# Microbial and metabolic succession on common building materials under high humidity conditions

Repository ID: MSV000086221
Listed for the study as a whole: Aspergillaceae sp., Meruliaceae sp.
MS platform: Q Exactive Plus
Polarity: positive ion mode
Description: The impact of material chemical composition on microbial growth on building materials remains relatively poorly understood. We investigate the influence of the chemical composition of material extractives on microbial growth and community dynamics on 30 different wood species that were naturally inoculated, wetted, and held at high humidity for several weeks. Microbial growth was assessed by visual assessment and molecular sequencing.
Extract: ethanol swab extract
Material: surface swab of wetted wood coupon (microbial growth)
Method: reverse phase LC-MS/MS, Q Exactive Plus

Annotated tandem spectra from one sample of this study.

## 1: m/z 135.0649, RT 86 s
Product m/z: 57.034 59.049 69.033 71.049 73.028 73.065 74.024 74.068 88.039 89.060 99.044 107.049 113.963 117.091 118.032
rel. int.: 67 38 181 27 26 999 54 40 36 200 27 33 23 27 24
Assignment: C5H11O4+; most likely C5H10O4 as [M+H]+. No structure assigned. Confidence 0.99.
Peak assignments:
- m/z 89.060 C4H9O2+ (loss of CH2O2)
- m/z 73.065 C4H9O+ (loss of CH2O3)
- m/z 69.033 C4H5O+ (loss of CH6O3)
- m/z 57.034 C3H5O+ (loss of C2H6O3)

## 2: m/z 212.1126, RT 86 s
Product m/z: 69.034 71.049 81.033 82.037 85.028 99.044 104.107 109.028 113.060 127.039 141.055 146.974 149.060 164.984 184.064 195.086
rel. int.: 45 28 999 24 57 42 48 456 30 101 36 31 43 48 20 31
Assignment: C7H14O6, [M+NH4]+: Quebrachitol or an isomer (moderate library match). COC1C(O)C(O)C(O)C(O)C1O. (Organic oxygen compounds > Organooxygen compounds).
Peak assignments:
- m/z 127.039 C6H7O3+ (loss of CH11NO3)
- m/z 109.028 C6H5O2+
- m/z 99.044 C5H7O2+
- m/z 85.028 C4H5O2+
- m/z 81.033 C5H5O+

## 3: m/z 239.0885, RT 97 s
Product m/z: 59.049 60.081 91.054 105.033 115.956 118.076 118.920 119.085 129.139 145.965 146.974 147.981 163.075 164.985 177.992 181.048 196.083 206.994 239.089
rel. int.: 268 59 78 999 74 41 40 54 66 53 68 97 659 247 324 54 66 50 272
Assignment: The ion is C10H16NaO5+. This ion alone may not settle the call. Confidence 0.97.
Peak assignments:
- m/z 239.089 precursor
- m/z 163.075 C10H11O2+ (loss of H5NaO3)
- m/z 119.085 C9H11+
- m/z 105.033 C7H5O+
- m/z 91.054 C7H7+
- m/z 59.049 C3H7O+

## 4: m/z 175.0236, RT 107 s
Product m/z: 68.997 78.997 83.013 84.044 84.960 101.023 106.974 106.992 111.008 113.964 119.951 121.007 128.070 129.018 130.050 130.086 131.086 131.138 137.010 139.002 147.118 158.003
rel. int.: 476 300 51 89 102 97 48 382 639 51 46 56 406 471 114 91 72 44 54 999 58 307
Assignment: The ion is C6H7O6+. Class: Carboxylic acids and derivatives. Confidence 1.00.
Possible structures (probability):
- 0.29 Citric acid, O=C(O)CC(O)(CC(=O)O)C(=O)O as [M+H-H2O]+
- 0.17 3,4-dihydroxyhexa-2,4-dienedioic acid, O=C(O)C=C(O)C(O)=CC(=O)O as [M+H]+
- 0.15 Aconitic acid, O=C(O)C=C(CC(=O)O)C(=O)O as [M+H]+
- 0.39 other
Peak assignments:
- m/z 129.018 C5H5O4+ (loss of CH2O2)
- m/z 111.008 C5H3O3+ (loss of CH2O2 + H2O)
- m/z 101.023 C4H5O3+ (loss of C2H2O3)
- m/z 83.013 C4H3O2+ (loss of C2H4O4)
- m/z 68.997 C3HO2+

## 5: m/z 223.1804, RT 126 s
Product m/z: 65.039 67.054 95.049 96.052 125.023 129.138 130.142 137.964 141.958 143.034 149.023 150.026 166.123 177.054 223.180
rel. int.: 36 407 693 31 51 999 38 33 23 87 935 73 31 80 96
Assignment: C13H23N2O+; most likely C13H22N2O as [M+H]+. No structure assigned. Confidence 0.99.
Possible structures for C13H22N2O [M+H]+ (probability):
- 0.28 Nigragillin, CC=CC=CC(=O)N1CC(C)N(C)CC1C
- 0.10 1-(2,4,6-trimethylpiperazin-1-yl)hexa-2,4-dien-1-one, CC=CC=CC(=O)N1C(C)CN(C)CC1C
- 0.62 other
Peak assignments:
- m/z 223.180 precursor
- m/z 129.138 C7H17N2+ (loss of C6H6O)
- m/z 95.049 C6H7O+
- m/z 67.054 C5H7+
